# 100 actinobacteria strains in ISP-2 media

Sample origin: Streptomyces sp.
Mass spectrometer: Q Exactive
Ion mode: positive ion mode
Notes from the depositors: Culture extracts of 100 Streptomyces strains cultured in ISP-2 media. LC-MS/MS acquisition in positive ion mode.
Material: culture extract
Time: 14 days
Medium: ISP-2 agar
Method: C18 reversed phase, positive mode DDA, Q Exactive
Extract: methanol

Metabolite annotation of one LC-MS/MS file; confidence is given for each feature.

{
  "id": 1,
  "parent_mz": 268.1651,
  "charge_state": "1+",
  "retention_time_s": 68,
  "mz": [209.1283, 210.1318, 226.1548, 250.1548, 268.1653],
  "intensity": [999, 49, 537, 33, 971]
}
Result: The ion is C13H22N3O3+. Confidence 1.00.
Peak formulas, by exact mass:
  268.1653 C13H22N3O3+ precursor
  226.1548 C11H20N3O2+ (C2H2O lost)
  209.1283 C11H17N2O2+ (C2H5NO lost)

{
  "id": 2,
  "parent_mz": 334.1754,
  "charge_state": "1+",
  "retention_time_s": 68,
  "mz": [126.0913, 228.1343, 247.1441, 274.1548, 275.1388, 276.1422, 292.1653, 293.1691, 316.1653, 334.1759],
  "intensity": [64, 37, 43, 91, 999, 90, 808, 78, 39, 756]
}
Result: Ion C17H24N3O4+, likely [M+H]+ of C17H23N3O4; structure open. Confidence 0.95.
Peak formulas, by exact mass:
  334.1759 C17H24N3O4+ precursor
  292.1653 C15H22N3O3+ (C2H2O lost)
  275.1388 C15H19N2O3+ (C2H5NO lost)
  274.1548 C15H20N3O2+ (C2H4O2 lost)
  247.1441 C14H19N2O2+ (C3H5NO2 lost)
  126.0913 C7H12NO+

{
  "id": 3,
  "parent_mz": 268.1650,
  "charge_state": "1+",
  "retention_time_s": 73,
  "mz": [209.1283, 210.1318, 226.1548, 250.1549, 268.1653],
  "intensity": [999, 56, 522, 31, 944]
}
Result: The ion is C13H22N3O3+. Confidence 1.00.
Peak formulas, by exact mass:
  268.1653 C13H22N3O3+ precursor
  226.1548 C11H20N3O2+ (C2H2O lost)
  209.1283 C11H17N2O2+ (C2H5NO lost)

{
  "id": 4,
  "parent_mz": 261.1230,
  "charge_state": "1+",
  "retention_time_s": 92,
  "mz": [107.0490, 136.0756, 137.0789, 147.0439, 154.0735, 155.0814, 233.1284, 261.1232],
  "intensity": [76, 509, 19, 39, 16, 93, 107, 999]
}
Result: Tentative: cyclo(tyrosyl-prolyl) (C14H16N2O3, [M+H]+), C1(=O)C(Cc2ccc(O)cc2)NC(=O)C2CCCN12, or a close isomer.
Peak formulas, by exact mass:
  261.1232 C14H17N2O3+ precursor
  233.1284 C13H17N2O2+ (CO lost)
  155.0814 C7H11N2O2+ (C7H6O lost)
  147.0439 C9H7O2+ (C5H10N2O lost)
  136.0756 C8H10NO+ (C6H7NO2 lost)
  107.0490 C7H7O+ (C7H10N2O2 lost)

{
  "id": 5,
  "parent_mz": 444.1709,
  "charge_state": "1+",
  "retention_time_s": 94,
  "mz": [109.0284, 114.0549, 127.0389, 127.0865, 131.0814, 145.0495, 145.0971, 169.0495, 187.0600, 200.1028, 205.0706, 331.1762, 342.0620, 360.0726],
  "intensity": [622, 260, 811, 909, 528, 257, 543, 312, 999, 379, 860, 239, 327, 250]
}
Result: The ion is C16H30NO13+. Class: Organooxygen compounds. Confidence 1.00.
Peak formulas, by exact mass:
  205.0706 C8H13O6+
  187.0600 C8H11O5+
  169.0495 C8H9O4+
  145.0495 C6H9O4+
  127.0389 C6H7O3+
  109.0284 C6H5O2+

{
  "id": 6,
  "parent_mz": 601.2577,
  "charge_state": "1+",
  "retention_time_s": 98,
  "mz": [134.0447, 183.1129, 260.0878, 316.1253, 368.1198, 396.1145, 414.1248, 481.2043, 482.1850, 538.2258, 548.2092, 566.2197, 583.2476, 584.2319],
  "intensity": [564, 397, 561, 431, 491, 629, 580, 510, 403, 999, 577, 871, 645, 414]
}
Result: Ion C23H37N8O11+, likely [M+H]+ of C23H36N8O11; structure open. Confidence 0.92.
Peak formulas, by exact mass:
  584.2319 C23H34N7O11+ (NH3 lost)
  583.2476 C23H35N8O10+ (H2O lost)
  566.2197 C23H32N7O10+ (H2O + NH3 lost)
  548.2092 C23H30N7O9+ (2 H2O + NH3 lost)
  538.2258 C22H32N7O9+ (CH5NO2 lost)
  482.1850 C15H28N7O11+ (C8H9N lost)
  481.2043 C20H29N6O8+ (C3H8N2O3 lost)
  414.1248 C15H20N5O9+ (C8H17N3O2 lost)
  396.1145 C15H18N5O8+
  183.1129 C9H15N2O2+
  134.0447 C4H8NO4+

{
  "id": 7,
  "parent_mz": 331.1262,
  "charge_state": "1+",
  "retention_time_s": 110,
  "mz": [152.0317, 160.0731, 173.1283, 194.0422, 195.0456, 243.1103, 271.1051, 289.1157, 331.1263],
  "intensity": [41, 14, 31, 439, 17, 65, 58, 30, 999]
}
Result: Ion C15H20N2NaO5+, likely [M+Na]+ of C15H20N2O5; structure open. Confidence 1.00.
Peak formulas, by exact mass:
  331.1263 C15H20N2NaO5+ precursor
  289.1157 C13H18N2NaO4+ (C2H2O lost)
  271.1051 C13H16N2NaO3+ (C2H4O2 lost)
  243.1103 C12H16N2NaO2+ (C3H4O3 lost)
  194.0422 C7H9NNaO4+ (C8H11NO lost)
  173.1283 C8H17N2O2+ (C7H3NaO3 lost)
  152.0317 C5H7NNaO3+ (C10H13NO2 lost)
Possible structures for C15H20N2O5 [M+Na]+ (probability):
  0.24 CC(=O)NC(CCC(=O)O)C(=O)NCCc1ccc(O)cc1
  0.09 CC(=O)NC(CCC(=O)NCCc1ccc(O)cc1)C(=O)O (in silico)
  0.67 something else

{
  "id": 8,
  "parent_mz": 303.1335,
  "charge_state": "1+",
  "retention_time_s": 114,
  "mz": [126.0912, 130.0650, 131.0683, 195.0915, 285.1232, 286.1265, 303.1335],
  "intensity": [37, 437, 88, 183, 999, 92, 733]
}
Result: The ion is C16H19N2O4+. Confidence 0.99.
Peak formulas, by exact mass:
  303.1335 C16H19N2O4+ precursor
  285.1232 C16H17N2O3+ (H2O lost)
  195.0915 C13H11N2+ (C3H8O4 lost)
  130.0650 C9H8N+ (C7H11NO4 lost)
Possible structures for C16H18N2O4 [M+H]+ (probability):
  0.39 Aspergillspin B, OCC(O)C(O)CC(O)c1nccc2c1[nH]c1ccccc12
  0.61 something else
